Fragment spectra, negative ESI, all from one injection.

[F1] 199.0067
major [>30%] at m/z 119.0498 [C8H7O- (SO3 lost)].
moderate [5-30%] at m/z 199.0068 [C8H7O4S- precursor], 120.0531.
minor [<5%] at m/z 79.9569, 184.0877.
Annotation: Likely formula C8H8O4S ([M-H]-, ion C8H7O4S-). Likely class: Organic sulfuric acids and derivatives. Confidence 1.00. Energy setting: 25.
Structure candidates for C8H8O4S [M-H]-, most likely first: (3-ethenylphenyl)oxidanesulfonic acid, C=Cc1cccc(OS(=O)(=O)O)c1, p=0.19; 4-vinylphenol sulfate, C=Cc1ccc(OS(=O)(=O)O)cc1, p=0.09; 2-phenylethenyl hydrogen sulfate, O=S(=O)(O)OC=Cc1ccccc1, p=0.04; other, p=0.68

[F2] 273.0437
major [>30%] at m/z 193.0865 [C11H13O3- (SO3 lost)].
moderate [5-30%] at m/z 178.0630 [C10H10O3-•], 194.0899, 79.9567, 273.0437 [C11H13O6S- precursor].
minor [<5%] at m/z 169.0653, 193.0504, 192.9962, 159.0446.
Annotation: Likely formula C11H14O6S ([M-H]-, ion C11H13O6S-). Confidence 0.97. Energy setting: 30.
Structure candidates for C11H14O6S [M-H]-, most likely first: [4-(4-hydroxybut-1-enyl)-2-methoxyphenyl] hydrogen sulfate, COc1cc(C=CCCO)ccc1OS(=O)(=O)O, p=0.11; COc1cc(C=CC(C)O)ccc1OS(=O)(=O)O (in silico), p=0.06; other, p=0.83

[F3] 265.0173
major [>30%] at m/z 185.0602 [C12H9O2- (SO3 lost)].
moderate [5-30%] at m/z 142.0417 [C10H6O-•], 96.9593 [HO4S-], 186.0636, 180.0421.
minor [<5%] at m/z 143.0500, 219.8449, 79.9565, 166.0265.
Annotation: Likely formula C12H10O5S ([M-H]-, ion C12H9O5S-). Confidence 0.97. Energy setting: 50.
Structure candidates for C12H10O5S [M-H]-, most likely first: CC(=O)c1ccc2cc(OS(=O)(=O)O)ccc2c1 (in silico), p=0.15; other, p=0.85

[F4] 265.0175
major [>30%] at m/z 185.0603 [C12H9O2- (SO3 lost)].
moderate [5-30%] at m/z 186.0637.
minor [<5%] at m/z 235.0973.
Annotation: Likely formula C12H10O5S ([M-H]-, ion C12H9O5S-). Confidence 0.99. Energy setting: 30.
Structure candidates for C12H10O5S [M-H]-, most likely first: CC(=O)c1ccc2cc(OS(=O)(=O)O)ccc2c1 (in silico), p=0.15; other, p=0.85

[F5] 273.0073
major [>30%] at m/z 193.0501 [C10H9O4- (SO3 lost)].
moderate [5-30%] at m/z 273.0073 [C10H9O7S- precursor], 194.0536.
Annotation: Likely formula C10H10O7S ([M-H]-, ion C10H9O7S-). Likely class: Cinnamic acids and derivatives. Confidence 0.98. Energy setting: 20.
Structure candidates for C10H10O7S [M-H]-, most likely first: methyl 3-(4-hydroxy-3-sulfooxyphenyl)prop-2-enoate, COC(=O)C=Cc1ccc(O)c(OS(=O)(=O)O)c1, p=0.15; methyl 3-(3-hydroxy-4-sulfooxyphenyl)prop-2-enoate, COC(=O)C=Cc1ccc(OS(=O)(=O)O)c(O)c1, p=0.06; other, p=0.79

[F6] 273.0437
major [>30%] at m/z 193.0866 [C11H13O3- (SO3 lost)].
moderate [5-30%] at m/z 273.0437 [C11H13O6S- precursor], 79.9567, 178.0631 [C10H10O3-•], 194.0900.
minor [<5%] at m/z 193.0505, 187.1336, 169.0654.
Annotation: Likely formula C11H14O6S ([M-H]-, ion C11H13O6S-). Confidence 0.98. Energy setting: 25.
Structure candidates for C11H14O6S [M-H]-, most likely first: [4-(4-hydroxybut-1-enyl)-2-methoxyphenyl] hydrogen sulfate, COc1cc(C=CCCO)ccc1OS(=O)(=O)O, p=0.11; COc1cc(C=CC(C)O)ccc1OS(=O)(=O)O (in silico), p=0.06; other, p=0.83

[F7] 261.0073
major [>30%] at m/z 181.0501 [C9H9O4- (SO3 lost)].
moderate [5-30%] at m/z 182.0534.
minor [<5%] at m/z 166.0266, 181.0861.
Annotation: Composition C9H9O7S-; not identified further. Confidence 1.00. Energy setting: 30.

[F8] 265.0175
major [>30%] at m/z 185.0604 [C12H9O2- (SO3 lost)], 265.0175 [C12H9O5S- precursor].
moderate [5-30%] at m/z 186.0637, 250.1210.
minor [<5%] at m/z 235.0974.
Annotation: Likely formula C12H10O5S ([M-H]-, ion C12H9O5S-). Confidence 0.98. Energy setting: 20.
Structure candidates for C12H10O5S [M-H]-, most likely first: CC(=O)c1ccc2cc(OS(=O)(=O)O)ccc2c1 (in silico), p=0.15; other, p=0.85

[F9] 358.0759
major [>30%] at m/z 125.0063 [C6H5OS-].
moderate [5-30%] at m/z 182.0279 [C8H8NO2S-], 74.0243 [C2H4NO2-], 232.0615 [C12H10NO4-], 358.0759 [C18H16NO5S- precursor], 149.0605 [C9H9O2-], 193.0504 [C10H9O4-], 100.0036 [C3H2NO3-], 134.0370.
minor [<5%] at m/z 206.0457, 280.0981, 136.0223.
Annotation: Composition C18H16NO5S-; not identified further. Confidence 0.95. Energy setting: 20.

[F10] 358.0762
major [>30%] at m/z 358.0760 [C18H16NO5S- precursor], 125.0066 [C6H5OS-], 74.0247 [C2H4NO2-], 182.0282 [C8H8NO2S-], 232.0618 [C12H10NO4-], 193.0507 [C10H9O4-].
moderate [5-30%] at m/z 149.0608 [C9H9O2-], 206.0461 [C10H8NO4-].
minor [<5%] at m/z 100.0040 [C3H2NO3-], 314.0860, 134.0373, 165.0558, 296.0754, 298.1090, 136.0226, 209.0280, 280.0985, 330.0811.
Annotation: Likely formula C18H17NO5S ([M-H]-, ion C18H16NO5S-). Confidence 0.95. Energy setting: 15.

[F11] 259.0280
major [>30%] at m/z 179.0708 [C10H11O3- (SO3 lost)].
moderate [5-30%] at m/z 180.0742, 135.0809 [C9H11O-], 259.0280 [C10H11O6S- precursor].
Annotation: Likely formula C10H12O6S ([M-H]-, ion C10H11O6S-). Confidence 1.00. Energy setting: 30.

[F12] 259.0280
major [>30%] at m/z 179.0709 [C10H11O3- (SO3 lost)], 259.0280 [C10H11O6S- precursor].
moderate [5-30%] at m/z 180.0742.
minor [<5%] at m/z 79.9567, 221.8420.
Annotation: Likely formula C10H12O6S ([M-H]-, ion C10H11O6S-). Confidence 0.99. Energy setting: 20.

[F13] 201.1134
major [>30%] at m/z 201.1132 [C10H17O4- precursor].
minor [<5%] at m/z 139.1127 [C9H15O- (CH2O3 lost)], 87.0450 [C4H7O2-], 183.1026 [C10H15O3- (H2O lost)], 112.9396, 156.8981, 157.9423, 157.1232 [C9H17O2- (CO2 lost)], 57.9753, 155.1075 [C9H15O2- (CH2O2 lost)], 113.0605 [C6H9O2- (C4H8O2 lost)], 156.9295, 159.1218, 121.1020 [C9H13- (CH4O4 lost)], 59.0136 [C2H3O2-].
Annotation: Composition C10H17O4-; not identified further. Confidence 1.00. Energy setting: 10.

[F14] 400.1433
major [>30%] at m/z 400.1433 [C18H26NO7S- precursor].
moderate [5-30%] at m/z 124.0065 [C2H6NO3S-], 222.0435 [C7H12NO5S-].
minor [<5%] at m/z 382.1326 [C18H24NO6S- (H2O lost)], 162.0222, 79.9564, 96.9592, 113.0235, 177.0913.
Annotation: Likely formula C18H27NO7S ([M-H]-, ion C18H26NO7S-). Confidence 0.95. Energy setting: 30.

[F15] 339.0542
major [>30%] at m/z 339.0541 [C15H15O7S- precursor].
moderate [5-30%] at m/z 259.0972 [C15H15O4- (SO3 lost)].
minor [<5%] at m/z 260.1010, 275.0922 [C15H15O5- (O2S lost)], 201.9936, 324.0308.
Annotation: Likely formula C15H16O7S ([M-H]-, ion C15H15O7S-). Confidence 0.99. Energy setting: 20.

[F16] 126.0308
major [>30%] at m/z 126.0308 [C4H4N3O2- precursor].
minor [<5%] at m/z 55.0300 [C2H3N2- (C2HNO2 lost)], 98.0359 [C3H4N3O- (CO lost)].
Annotation: Composition C4H4N3O2-; not identified further. Confidence 0.98. Energy setting: 10.

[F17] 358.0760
major [>30%] at m/z 358.0758 [C18H16NO5S- precursor].
moderate [5-30%] at m/z 125.0064 [C6H5OS-], 193.0506 [C10H9O4-], 182.0280 [C8H8NO2S-], 74.0245 [C2H4NO2-], 149.0606 [C9H9O2-], 232.0616 [C12H10NO4-].
minor [<5%] at m/z 330.0808 [C17H16NO4S- (CO lost)], 206.0458 [C10H8NO4-], 324.0882 [C18H14NO5- (H2S lost)], 165.0556 [C9H9O3-], 314.0859 [C17H16NO3S- (CO2 lost)], 298.1088 [C17H16NO4- (COS lost)], 164.0173 [C8H6NOS-], 296.0752 [C17H14NO2S- (CH2O3 lost)], 136.0224 [C7H6NS-], 134.0370.
Annotation: Likely formula C18H17NO5S ([M-H]-, ion C18H16NO5S-). Confidence 0.93. Energy setting: 10.

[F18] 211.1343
major [>30%] at m/z 59.0137 [C2H3O2-].
moderate [5-30%] at m/z 211.1340 [C12H19O3- precursor], 116.8973.
minor [<5%] at m/z 182.9549, 126.9051, 165.1284, 138.9647, 167.1442, 112.9855, 166.9596.
Annotation: Composition C12H19O3-; not identified further. Confidence 1.00. Energy setting: 25.

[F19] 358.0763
major [>30%] at m/z 125.0066 [C6H5OS-].
moderate [5-30%] at m/z 134.0373 [C8H6O2-•], 138.0383 [C7H8NS-], 100.0040 [C3H2NO3-], 74.0247 [C2H4NO2-], 182.0283 [C8H8NO2S-], 123.0148.
minor [<5%] at m/z 106.0423, 136.0226, 123.9988.
Annotation: Likely formula C18H17NO5S ([M-H]-, ion C18H16NO5S-). Confidence 0.91. Energy setting: 40.

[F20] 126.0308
major [>30%] at m/z 126.0308 [C4H4N3O2- precursor], 55.0300 [C2H3N2- (C2HNO2 lost)].
moderate [5-30%] at m/z 98.0359 [C3H4N3O- (CO lost)].
minor [<5%] at m/z 80.0251 [C3H2N3- (CH2O2 lost)], 69.0091 [C2HN2O- (C2H3NO lost)], 64.0190.
Annotation: Composition C4H4N3O2-; not identified further. Confidence 1.00. Energy setting: 25.

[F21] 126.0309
major [>30%] at m/z 55.0300 [C2H3N2- (C2HNO2 lost)].
moderate [5-30%] at m/z 98.0357 [C3H4N3O- (CO lost)], 126.0308 [C4H4N3O2- precursor], 69.0091 [C2HN2O- (C2H3NO lost)], 64.0190.
Annotation: Composition C4H4N3O2-; not identified further. Confidence 1.00. Energy setting: 40.

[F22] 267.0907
major [>30%] at m/z 267.0906 [C10H19O6S- precursor], 187.1335 [C10H19O3- (SO3 lost)], 96.9595 [HO4S-].
moderate [5-30%] at m/z 223.1337, 179.1437, 188.1369.
minor [<5%] at m/z 224.1369, 180.1470.
Annotation: Likely formula C10H20O6S ([M-H]-, ion C10H19O6S-). Confidence 0.97. Energy setting: 30.

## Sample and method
Study organism: Homo sapiens
Data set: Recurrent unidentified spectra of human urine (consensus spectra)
